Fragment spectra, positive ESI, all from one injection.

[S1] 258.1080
peak 58.0653 I=28 "C3H8N+"; peak 60.0803 I=56 "C3H10N+"; peak 71.0729 I=89; peak 74.0230 I=26; peak 86.0960 I=189 "C5H12N+"; peak 98.9838 I=245 "H4O4P+"; peak 104.1067 I=999 "C5H14NO+"; peak 105.1096 I=55; peak 122.9238 I=28; peak 124.9995 I=206 "C2H6O4P+"; peak 134.0445 I=60; peak 184.0729 I=154 "C5H15NO4P+ loss of C3H6O2"; peak 201.9340 I=37; peak 258.1102 I=280 "C8H21NO6P+ (precursor)"
Interpretation: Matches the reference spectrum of Glycero-3-phosphocholine. Formula C8H20NO6P, ion [M+H]+, structure C[N+](C)(C)CCOP(=O)([O-])OCC(O)CO. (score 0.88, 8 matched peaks). tR 0.5 min.

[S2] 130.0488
peak 43.0291 I=106; peak 44.0492 I=304 "C2H6N+ loss of C3H2O3"; peak 56.0491 I=93 "C3H6N+ loss of C2H2O3"; peak 68.0490 I=35; peak 69.0702 I=150; peak 74.0236 I=79 "C2H4NO2+ loss of C3H4O"; peak 84.0442 I=499 "C4H6NO+ loss of CH2O2"; peak 84.0806 I=93; peak 86.0588 I=22; peak 86.0690 I=35; peak 86.0963 I=447; peak 87.0551 I=84; peak 87.0790 I=20; peak 90.0546 I=999; peak 91.0593 I=27; peak 114.0656 I=71; peak 115.0504 I=23; peak 118.9216 I=23; peak 130.0505 I=35 "C5H8NO3+ (precursor)"
Interpretation: Ion formula C5H8NO3+; adduct and structure open. Class: Carboxylic acids and derivatives. (p = 0.99). tR 0.7 min.
Chance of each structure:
Pyroglutamic acid, O=C1CCC(C(=O)O)N1 as [M+H]+: 30%
glutamic acid, NC(CCC(=O)O)C(=O)O as [M+H-H2O]+: 4%
other: 66%

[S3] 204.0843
peak 57.0333 I=37; peak 58.0650 I=55 "C3H8N+"; peak 60.0806 I=41 "C3H10N+"; peak 70.0656 I=33; peak 84.0809 I=30; peak 85.0281 I=999 "C4H5O2+"; peak 86.0313 I=63; peak 86.0964 I=36; peak 142.0307 I=36; peak 144.1018 I=71; peak 145.0492 I=102 "C6H9O4+ loss of C2H5NO"
Interpretation: Ion formula C8H14NO5+; adduct and structure open. (p = 0.92). tR 1.2 min.

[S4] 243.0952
peak 54.0325 I=33; peak 69.0344 I=45 "C4H5O+"; peak 70.0651 I=37; peak 84.0452 I=72 "C4H6NO+"; peak 99.0447 I=119 "C5H7O2+"; peak 109.0401 I=90 "C5H5N2O+"; peak 110.0232 I=163 "C5H4NO2+"; peak 115.0868 I=31; peak 117.0544 I=155 "C5H9O3+ (piece *C1CC(O)C(CO)O1)"; peak 127.0503 I=999 "C5H7N2O2+ (piece *n1cc(C)c(=O)[nH]c1=O)"; peak 128.0538 I=52; peak 130.9669 I=46; peak 141.9554 I=39; peak 187.1071 I=42
Interpretation: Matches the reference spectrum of Thymidine. Formula C10H14N2O5, ion [M+H]+, structure C1(CO)OC(n2cc(C)c(=O)[nH]c2=O)CC1O. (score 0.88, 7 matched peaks). tR 1.7 min.

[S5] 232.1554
peak 57.0332 I=46 "C3H5O+"; peak 60.0810 I=98 "C3H10N+"; peak 85.0283 I=999 "C4H5O2+"; peak 86.0308 I=39; peak 145.9310 I=45; peak 173.0805 I=251 "C8H13O4+ loss of C3H9N"; peak 232.1539 I=180 "C11H22NO4+ (precursor)"
Interpretation: Ion formula C11H22NO4+; adduct and structure open. (p = 0.92). tR 2.4 min.

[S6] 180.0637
peak 51.0230 I=124 "C4H3+"; peak 56.9421 I=46; peak 77.0386 I=477 "C6H5+"; peak 78.0418 I=46; peak 95.0489 I=97 "C6H7O+ loss of C3H3NO2"; peak 97.9686 I=48; peak 105.0334 I=999 "C7H5O+ loss of C2H5NO2"; peak 106.0370 I=74
Interpretation: Ion formula C9H10NO3+; adduct and structure open. Class: Benzene and substituted derivatives. (p = 1.00). tR 3.5 min.

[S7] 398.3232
peak 57.0334 I=58 "C3H5O+"; peak 60.0803 I=134 "C3H10N+"; peak 84.0799 I=39 "C5H10N+"; peak 85.0282 I=580 "C4H5O2+"; peak 86.0316 I=45; peak 337.1008 I=73; peak 398.3258 I=999 "C23H44NO4+ (precursor)"
Interpretation: Ion formula C23H44NO4+; adduct and structure open. (p = 1.00). tR 7.8 min.

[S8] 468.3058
peak 57.0690 I=52 "C4H9+"; peak 60.0812 I=46 "C3H10N+"; peak 71.0730 I=60; peak 86.0961 I=372 "C5H12N+"; peak 104.1068 I=943 "C5H14NO+"; peak 124.9997 I=288 "C2H6O4P+"; peak 166.0615 I=55 "C5H13NO3P+"; peak 184.0737 I=999 "C5H15NO4P+"; peak 468.3083 I=886 "C22H47NO7P+ (precursor)"
Interpretation: Fragments are those of a lysophosphatidylcholine. Mass fits LPC 14:0, C22H46NO7P, as [M+H]+. tR 7.9 min.

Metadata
Species: Mus musculus
MS platform: impact II
Preparation in this study: 10 mg tissue extracted with acetonitrile:methanol:water 2:2:1, dried, resuspended in acetonitrile-water 1:1; RP C18 UHPLC (BEH C18) on Bruker Impact II QTOF, positive mode.
Run details: method: reversed-phase C18, positive mode, Impact II QTOF
Data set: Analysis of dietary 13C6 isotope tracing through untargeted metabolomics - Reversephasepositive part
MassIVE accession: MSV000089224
